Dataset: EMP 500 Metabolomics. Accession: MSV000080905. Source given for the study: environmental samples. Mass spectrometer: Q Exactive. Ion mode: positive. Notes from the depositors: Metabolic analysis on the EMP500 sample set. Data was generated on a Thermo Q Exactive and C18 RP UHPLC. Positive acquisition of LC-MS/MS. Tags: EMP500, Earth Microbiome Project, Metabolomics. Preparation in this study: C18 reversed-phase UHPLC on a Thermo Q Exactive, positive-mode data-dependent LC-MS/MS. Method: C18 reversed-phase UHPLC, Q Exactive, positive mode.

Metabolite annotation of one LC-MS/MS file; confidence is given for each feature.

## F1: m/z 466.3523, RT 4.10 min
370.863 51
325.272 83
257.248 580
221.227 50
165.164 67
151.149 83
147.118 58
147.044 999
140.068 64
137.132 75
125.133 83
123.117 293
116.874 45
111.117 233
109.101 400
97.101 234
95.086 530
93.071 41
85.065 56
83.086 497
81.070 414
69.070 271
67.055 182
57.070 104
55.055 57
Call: Likely formula C27H44O5 ([M+NH4]+, ion C27H48NO5+). (p = 0.95).
Peak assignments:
- 325.272 = C20H37O3+
- 257.248 = C16H33O2+
- 221.227 = C16H29+
- 165.164 = C12H21+
- 151.149 = C11H19+
- 147.044 = C9H7O2+
- 137.132 = C10H17+
- 125.133 = C9H17+
- 123.117 = C9H15+
- 111.117 = C8H15+
- 109.101 = C8H13+
- 97.101 = C7H13+
- 95.086 = C7H11+
- 93.071 = C7H9+
- 85.065 = C5H9O+
- 83.086 = C6H11+
- 81.070 = C6H9+
- 69.070 = C5H9+
- 67.055 = C5H7+
- 57.070 = C4H9+
- 55.055 = C4H7+

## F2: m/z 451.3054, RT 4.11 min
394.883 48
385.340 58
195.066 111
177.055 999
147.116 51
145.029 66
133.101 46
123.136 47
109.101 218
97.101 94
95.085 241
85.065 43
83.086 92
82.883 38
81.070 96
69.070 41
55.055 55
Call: Likely formula C26H42O6 ([M+H]+, ion C26H43O6+). Class: Fatty Acyls. (p = 0.96).
Peak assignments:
- 195.066 = C10H11O4+
- 177.055 = C10H9O3+
- 147.116 = C11H15+
- 145.029 = C9H5O2+
- 133.101 = C10H13+
- 109.101 = C8H13+
- 97.101 = C7H13+
- 95.085 = C7H11+
- 85.065 = C5H9O+
- 83.086 = C6H11+
- 81.070 = C6H9+
- 69.070 = C5H9+
- 55.055 = C4H7+

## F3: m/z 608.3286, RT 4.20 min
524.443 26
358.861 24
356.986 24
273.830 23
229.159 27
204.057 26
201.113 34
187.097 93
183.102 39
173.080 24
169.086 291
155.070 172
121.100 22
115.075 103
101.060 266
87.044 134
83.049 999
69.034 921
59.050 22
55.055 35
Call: Likely formula C28H46O13 ([M+NH4]+, ion C28H50NO13+). Class: Carboxylic acids and derivatives. (p = 0.98).
Peak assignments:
- 187.097 = C9H15O4+
- 169.086 = C9H13O3+
- 155.070 = C8H11O3+
- 115.075 = C6H11O2+
- 101.060 = C5H9O2+
- 87.044 = C4H7O2+
- 83.049 = C5H7O+
- 69.034 = C4H5O+

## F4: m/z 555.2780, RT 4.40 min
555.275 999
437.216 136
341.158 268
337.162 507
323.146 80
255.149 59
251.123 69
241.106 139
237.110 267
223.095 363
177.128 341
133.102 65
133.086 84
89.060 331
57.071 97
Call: Likely formula C26H44O11 ([M+Na]+, ion C26H44NaO11+). (p = 0.94).
Peak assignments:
- 555.275 = precursor
- 337.162 = C16H26NaO6+
- 323.146 = C15H24NaO6+
- 241.106 = C10H18NaO5+
- 237.110 = C11H18NaO4+
- 223.095 = C10H16NaO4+
- 177.128 = C12H17O+
- 133.102 = C10H13+
- 133.086 = C6H13O3+
- 89.060 = C4H9O2+
- 57.071 = C4H9+

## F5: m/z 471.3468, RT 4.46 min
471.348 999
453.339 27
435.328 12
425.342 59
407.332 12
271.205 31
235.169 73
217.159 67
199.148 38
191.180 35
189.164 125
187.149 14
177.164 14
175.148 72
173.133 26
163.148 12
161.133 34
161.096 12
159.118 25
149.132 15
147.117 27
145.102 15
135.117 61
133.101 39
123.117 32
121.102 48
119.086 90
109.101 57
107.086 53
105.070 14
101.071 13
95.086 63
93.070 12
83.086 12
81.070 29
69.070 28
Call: Formula C30H46O4, ion [M+H]+. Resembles enoxolone (CC1(C(=O)O)CCC2(C)CCC3(C)C(=CC(=O)C4C5(C)CCC(O)C(C)(C)C5CCC43C)C2C1) but not peak for peak; possibly an isomer. Alternative with the same formula: CC1(C(=O)O)CCC2(C)CCC3(C)C(=C2C1)CC(=O)C1C2(C)CCC(O)C(C)(C)C2CCC13C.
Peak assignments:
- 471.348 = precursor
- 453.339 = C30H45O3+ (loss of H2O)
- 425.342 = C29H45O2+ (loss of CH2O2)
- 407.332 = C29H43O+ (loss of CH2O2 + H2O)
- 271.205 = C19H27O+
- 235.169 = C15H23O2+
- 217.159 = C15H21O+
- 199.148 = C15H19+
- 191.180 = C14H23+
- 189.164 = C14H21+
- 177.164 = C13H21+
- 175.148 = C13H19+
- 173.133 = C13H17+
- 161.133 = C12H17+
- 149.132 = C11H17+
- 147.117 = C11H15+
- 135.117 = C10H15+
- 133.101 = C10H13+
- 123.117 = C9H15+
- 121.102 = C9H13+
- 119.086 = C9H11+
- 109.101 = C8H13+
- 107.086 = C8H11+
- 95.086 = C7H11+
- 93.070 = C7H9+
- 81.070 = C6H9+

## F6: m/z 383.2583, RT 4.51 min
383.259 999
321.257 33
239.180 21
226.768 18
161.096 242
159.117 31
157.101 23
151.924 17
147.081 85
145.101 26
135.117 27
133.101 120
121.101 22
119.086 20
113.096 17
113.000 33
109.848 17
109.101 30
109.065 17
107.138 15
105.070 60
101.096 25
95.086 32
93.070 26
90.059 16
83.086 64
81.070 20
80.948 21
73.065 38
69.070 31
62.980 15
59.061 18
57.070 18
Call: Ion formula C25H35O3+; adduct and structure open. (p = 1.00).
Chance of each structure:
- Ophiobolin A, CC(C)=CC1CC(C)C2(CCC3(C)CC4C(C(=O)CC4(C)O)C(C=O)=CCC32)O1 as [M+H-H2O]+ (0.14)
- CC(C=O)=CC=CC=C(C)C=CC=C(C)C(=O)CC1=C(C)CC(O)CC1(C)C as [M+H]+ (0.04)
- 5,6-epoxy-3-hydroxy-5,6-dihydro-12'-apo-beta-caroten-12'-al, CC(C=O)=CC=CC=C(C)C=CC=C(C)C=CC12OC1(C)CC(O)CC2(C)C as [M+H]+ (0.03)
- CC(C=O)=CC=CC=C(C)C=CC=C(C)C=C=C1C(C)(C)CC(O)CC1(C)O as [M+H]+ (0.03)
- none of these (0.76)
Peak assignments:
- 383.259 = precursor
- 321.257 = C24H33+ (loss of CH2O3)
- 239.180 = C18H23+
- 161.096 = C11H13O+
- 159.117 = C12H15+
- 157.101 = C12H13+
- 147.081 = C10H11O+
- 145.101 = C11H13+
- 135.117 = C10H15+
- 133.101 = C10H13+
- 121.101 = C9H13+
- 119.086 = C9H11+
- 113.096 = C7H13O+
- 109.101 = C8H13+
- 109.065 = C7H9O+
- 105.070 = C8H9+
- 101.096 = C6H13O+
- 95.086 = C7H11+
- 93.070 = C7H9+
- 83.086 = C6H11+
- 81.070 = C6H9+
- 73.065 = C4H9O+
- 69.070 = C5H9+
- 57.070 = C4H9+

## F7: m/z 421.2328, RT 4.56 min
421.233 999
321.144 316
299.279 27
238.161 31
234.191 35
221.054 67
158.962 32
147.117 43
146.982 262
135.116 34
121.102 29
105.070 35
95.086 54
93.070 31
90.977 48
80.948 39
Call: [M+Na]+ of C18H39O7P: Tri(butoxyethyl)phosphate, CCCCOCCOP(=O)(OCCOCCCC)OCCOCCCC, or an isomer much like it. Class: Organic phosphoric acids and derivatives. (p = 0.98).
Chance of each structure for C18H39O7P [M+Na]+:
- Tri(butoxyethyl)phosphate, CCCCOCCOP(=O)(OCCOCCCC)OCCOCCCC (0.44)
- none of these (0.56)
Peak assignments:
- 421.233 = precursor
- 321.144 = C12H27NaO6P+
- 221.054 = C6H15NaO5P+
- 147.117 = C11H15+
- 146.982 = C2H5NaO4P+
- 135.116 = C10H15+
- 121.102 = C9H13+
- 105.070 = C8H9+
- 95.086 = C7H11+
- 93.070 = C7H9+

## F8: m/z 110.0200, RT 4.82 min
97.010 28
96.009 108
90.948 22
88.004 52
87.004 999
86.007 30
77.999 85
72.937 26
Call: Unassigned.

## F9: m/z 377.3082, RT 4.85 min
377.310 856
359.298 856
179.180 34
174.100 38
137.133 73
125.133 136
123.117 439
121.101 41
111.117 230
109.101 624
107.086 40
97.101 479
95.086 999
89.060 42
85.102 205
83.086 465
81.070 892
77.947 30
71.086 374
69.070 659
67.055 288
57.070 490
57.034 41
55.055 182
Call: C21H45O3S+ fits the precursor and fragments; [M+H]+ of C21H44O3S. Structure not assigned.
Peak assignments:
- 377.310 = precursor
- 359.298 = C21H43O2S+ (loss of H2O)
- 137.133 = C10H17+
- 125.133 = C9H17+
- 123.117 = C9H15+
- 121.101 = C9H13+
- 111.117 = C8H15+
- 109.101 = C8H13+
- 107.086 = C8H11+
- 97.101 = C7H13+
- 95.086 = C7H11+
- 85.102 = C6H13+
- 83.086 = C6H11+
- 81.070 = C6H9+
- 71.086 = C5H11+
- 69.070 = C5H9+
- 67.055 = C5H7+
- 57.070 = C4H9+
- 57.034 = C3H5O+
- 55.055 = C4H7+

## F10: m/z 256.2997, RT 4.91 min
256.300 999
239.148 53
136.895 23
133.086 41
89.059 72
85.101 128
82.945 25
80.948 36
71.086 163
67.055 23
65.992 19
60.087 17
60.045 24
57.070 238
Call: Ion formula C17H38N+; adduct and structure open. Class: Organonitrogen compounds. (p = 1.00).
Peak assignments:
- 256.300 = precursor
- 85.101 = C6H13+
- 71.086 = C5H11+
- 57.070 = C4H9+

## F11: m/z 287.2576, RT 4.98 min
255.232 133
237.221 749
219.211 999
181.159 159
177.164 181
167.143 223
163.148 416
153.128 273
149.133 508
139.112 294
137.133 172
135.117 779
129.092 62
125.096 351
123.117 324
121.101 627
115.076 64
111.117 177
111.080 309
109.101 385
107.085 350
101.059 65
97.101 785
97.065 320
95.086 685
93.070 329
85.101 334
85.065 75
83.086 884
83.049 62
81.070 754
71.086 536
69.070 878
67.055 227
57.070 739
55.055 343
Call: Likely formula C17H34O3 ([M+H]+, ion C17H35O3+). (p = 0.99).
Chance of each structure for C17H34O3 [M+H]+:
- methyl 10-hydroxyhexadecanoate, CCCCCCC(O)CCCCCCCCC(=O)OC (0.05)
- methyl 9-hydroxyhexadecanoate, CCCCCCCC(O)CCCCCCCC(=O)OC (0.05)
- Methyl 16-hydroxyhexadecanoate, COC(=O)CCCCCCCCCCCCCCCO (0.04)
- methyl 8-hydroxyhexadecanoate, CCCCCCCCC(O)CCCCCCC(=O)OC (0.03)
- methyl 7-hydroxyhexadecanoate, CCCCCCCCCC(O)CCCCCC(=O)OC (0.03)
- none of these (0.80)
Peak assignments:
- 255.232 = C16H31O2+ (loss of CH4O)
- 237.221 = C16H29O+ (loss of CH6O2)
- 219.211 = C16H27+ (loss of CH8O3)
- 153.128 = C10H17O+
- 149.133 = C11H17+
- 139.112 = C9H15O+
- 137.133 = C10H17+
- 135.117 = C10H15+
- 129.092 = C7H13O2+
- 125.096 = C8H13O+
- 123.117 = C9H15+
- 121.101 = C9H13+
- 115.076 = C6H11O2+
- 111.117 = C8H15+
- 111.080 = C7H11O+
- 109.101 = C8H13+
- 107.085 = C8H11+
- 101.059 = C5H9O2+
- 97.101 = C7H13+
- 97.065 = C6H9O+
- 95.086 = C7H11+
- 93.070 = C7H9+
- 85.101 = C6H13+
- 85.065 = C5H9O+
- 83.086 = C6H11+
- 83.049 = C5H7O+
- 81.070 = C6H9+
- 71.086 = C5H11+
- 69.070 = C5H9+
- 67.055 = C5H7+
- 57.070 = C4H9+
- 55.055 = C4H7+

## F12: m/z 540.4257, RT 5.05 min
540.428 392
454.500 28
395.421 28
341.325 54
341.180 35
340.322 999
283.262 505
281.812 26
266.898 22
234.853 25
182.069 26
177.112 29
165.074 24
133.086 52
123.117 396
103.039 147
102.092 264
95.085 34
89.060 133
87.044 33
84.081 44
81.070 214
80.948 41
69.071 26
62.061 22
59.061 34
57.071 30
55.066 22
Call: Likely formula C31H57NO6 ([M+H]+, ion C31H58NO6+). Class: Fatty Acyls. (p = 0.93).
Chance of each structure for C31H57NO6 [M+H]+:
- CCCCCCCCCCCCCCCC(=O)OCCN1C(C)(C)CC(OC(=O)CCC(=O)O)CC1(C)C (in silico) (0.23)
- none of these (0.77)
Peak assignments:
- 540.428 = precursor
- 340.322 = C21H42NO2+
- 283.262 = C18H35O2+
- 123.117 = C9H15+
- 103.039 = C4H7O3+
- 102.092 = C5H12NO+
- 84.081 = C5H10N+
- 81.070 = C6H9+

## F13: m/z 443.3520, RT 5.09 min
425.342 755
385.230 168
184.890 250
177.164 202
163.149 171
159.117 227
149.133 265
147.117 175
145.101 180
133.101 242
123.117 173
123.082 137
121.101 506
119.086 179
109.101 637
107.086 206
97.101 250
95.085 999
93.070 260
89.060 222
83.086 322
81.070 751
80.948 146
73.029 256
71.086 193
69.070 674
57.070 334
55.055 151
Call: Ion formula C29H47O3+; adduct and structure open. (p = 1.00).
Peak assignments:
- 425.342 = C29H45O2+ (loss of H2O)
- 177.164 = C13H21+
- 163.149 = C12H19+
- 159.117 = C12H15+
- 149.133 = C11H17+
- 147.117 = C11H15+
- 145.101 = C11H13+
- 133.101 = C10H13+
- 123.117 = C9H15+
- 121.101 = C9H13+
- 119.086 = C9H11+
- 109.101 = C8H13+
- 107.086 = C8H11+
- 97.101 = C7H13+
- 95.085 = C7H11+
- 93.070 = C7H9+
- 83.086 = C6H11+
- 81.070 = C6H9+
- 73.029 = C3H5O2+
- 71.086 = C5H11+
- 69.070 = C5H9+
- 57.070 = C4H9+
- 55.055 = C4H7+

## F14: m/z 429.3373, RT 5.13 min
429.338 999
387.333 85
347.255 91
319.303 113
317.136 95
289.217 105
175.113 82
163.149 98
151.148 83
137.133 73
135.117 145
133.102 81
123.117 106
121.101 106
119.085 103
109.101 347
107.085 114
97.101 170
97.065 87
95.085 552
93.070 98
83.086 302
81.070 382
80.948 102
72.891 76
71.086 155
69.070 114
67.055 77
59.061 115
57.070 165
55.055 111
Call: Ion formula C28H45O3+; adduct and structure open. (p = 1.00).
Chance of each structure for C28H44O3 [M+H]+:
- Ergosterol peroxide, CC(C)C(C)C=CC(C)C1CCC2C1(C)CCC1C23C=CC2(CC(O)CCC12C)OO3 (0.31)
- none of these (0.69)
Peak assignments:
- 429.338 = precursor
- 289.217 = C19H29O2+
- 175.113 = C12H15O+
- 163.149 = C12H19+
- 151.148 = C11H19+
- 137.133 = C10H17+
- 135.117 = C10H15+
- 133.102 = C10H13+
- 123.117 = C9H15+
- 121.101 = C9H13+
- 119.085 = C9H11+
- 109.101 = C8H13+
- 107.085 = C8H11+
- 97.101 = C7H13+
- 97.065 = C6H9O+
- 95.085 = C7H11+
- 93.070 = C7H9+
- 83.086 = C6H11+
- 81.070 = C6H9+
- 71.086 = C5H11+
- 69.070 = C5H9+
- 67.055 = C5H7+
- 57.070 = C4H9+
- 55.055 = C4H7+

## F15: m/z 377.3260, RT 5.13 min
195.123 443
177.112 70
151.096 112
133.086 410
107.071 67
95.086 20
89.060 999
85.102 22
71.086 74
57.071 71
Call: Likely formula C21H44O5 ([M+H]+, ion C21H45O5+). Class: Organooxygen compounds. (p = 0.98).
Chance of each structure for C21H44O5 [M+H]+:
- 2-[2-[2-(2-tridecoxyethoxy)ethoxy]ethoxy]ethanol, CCCCCCCCCCCCCOCCOCCOCCOCCO (0.46)
- 2-[2-[2-[2-(11-methyldodecoxy)ethoxy]ethoxy]ethoxy]ethanol, CC(C)CCCCCCCCCCOCCOCCOCCOCCO (0.03)
- none of these (0.51)
Peak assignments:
- 195.123 = C8H19O5+
- 151.096 = C6H15O4+
- 107.071 = C4H11O3+
- 71.086 = C5H11+
- 57.071 = C4H9+

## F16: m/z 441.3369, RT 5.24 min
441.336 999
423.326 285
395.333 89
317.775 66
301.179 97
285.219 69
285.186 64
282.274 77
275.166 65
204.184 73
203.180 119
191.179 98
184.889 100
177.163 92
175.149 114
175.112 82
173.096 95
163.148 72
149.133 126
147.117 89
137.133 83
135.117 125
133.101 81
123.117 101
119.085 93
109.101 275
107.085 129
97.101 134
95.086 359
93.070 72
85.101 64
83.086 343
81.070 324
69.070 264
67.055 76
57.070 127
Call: Ion formula C29H45O3+; adduct and structure open. Class: Steroids and steroid derivatives. (p = 1.00).
Peak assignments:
- 441.336 = precursor
- 423.326 = C29H43O2+ (loss of H2O)
- 395.333 = C28H43O+ (loss of CH2O2)
- 301.179 = C19H25O3+
- 285.186 = C19H25O2+
- 275.166 = C17H23O3+
- 203.180 = C15H23+
- 191.179 = C14H23+
- 177.163 = C13H21+
- 175.149 = C13H19+
- 175.112 = C12H15O+
- 173.096 = C12H13O+
- 163.148 = C12H19+
- 149.133 = C11H17+
- 147.117 = C11H15+
- 137.133 = C10H17+
- 135.117 = C10H15+
- 133.101 = C10H13+
- 123.117 = C9H15+
- 119.085 = C9H11+
- 109.101 = C8H13+
- 107.085 = C8H11+
- 97.101 = C7H13+
- 95.086 = C7H11+
- 93.070 = C7H9+
- 85.101 = C6H13+
- 83.086 = C6H11+
- 81.070 = C6H9+
- 69.070 = C5H9+
- 67.055 = C5H7+
- 57.070 = C4H9+

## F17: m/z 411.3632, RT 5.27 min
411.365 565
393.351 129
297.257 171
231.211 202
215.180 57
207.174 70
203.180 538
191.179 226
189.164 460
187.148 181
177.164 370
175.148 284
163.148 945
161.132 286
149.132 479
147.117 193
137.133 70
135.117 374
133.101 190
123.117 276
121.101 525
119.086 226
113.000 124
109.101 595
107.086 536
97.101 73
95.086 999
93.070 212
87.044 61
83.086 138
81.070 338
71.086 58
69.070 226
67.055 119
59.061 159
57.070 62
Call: Likely formula C29H46O ([M+H]+, ion C29H47O+). (p = 0.82).
Peak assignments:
- 411.365 = precursor
- 393.351 = C29H45+ (loss of H2O)
- 297.257 = C22H33+
- 231.211 = C17H27+
- 215.180 = C16H23+
- 207.174 = C14H23O+
- 203.180 = C15H23+
- 191.179 = C14H23+
- 189.164 = C14H21+
- 187.148 = C14H19+
- 177.164 = C13H21+
- 175.148 = C13H19+
- 163.148 = C12H19+
- 161.132 = C12H17+
- 149.132 = C11H17+
- 147.117 = C11H15+
- 137.133 = C10H17+
- 135.117 = C10H15+
- 133.101 = C10H13+
- 123.117 = C9H15+
- 121.101 = C9H13+
- 119.086 = C9H11+
- 109.101 = C8H13+
- 107.086 = C8H11+
- 97.101 = C7H13+
- 95.086 = C7H11+
- 93.070 = C7H9+
- 83.086 = C6H11+
- 81.070 = C6H9+
- 71.086 = C5H11+
- 69.070 = C5H9+
- 67.055 = C5H7+
- 57.070 = C4H9+

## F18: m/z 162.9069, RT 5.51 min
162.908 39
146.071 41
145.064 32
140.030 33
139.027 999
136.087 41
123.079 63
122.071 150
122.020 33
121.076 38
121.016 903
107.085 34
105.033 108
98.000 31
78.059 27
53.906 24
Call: Unknown.
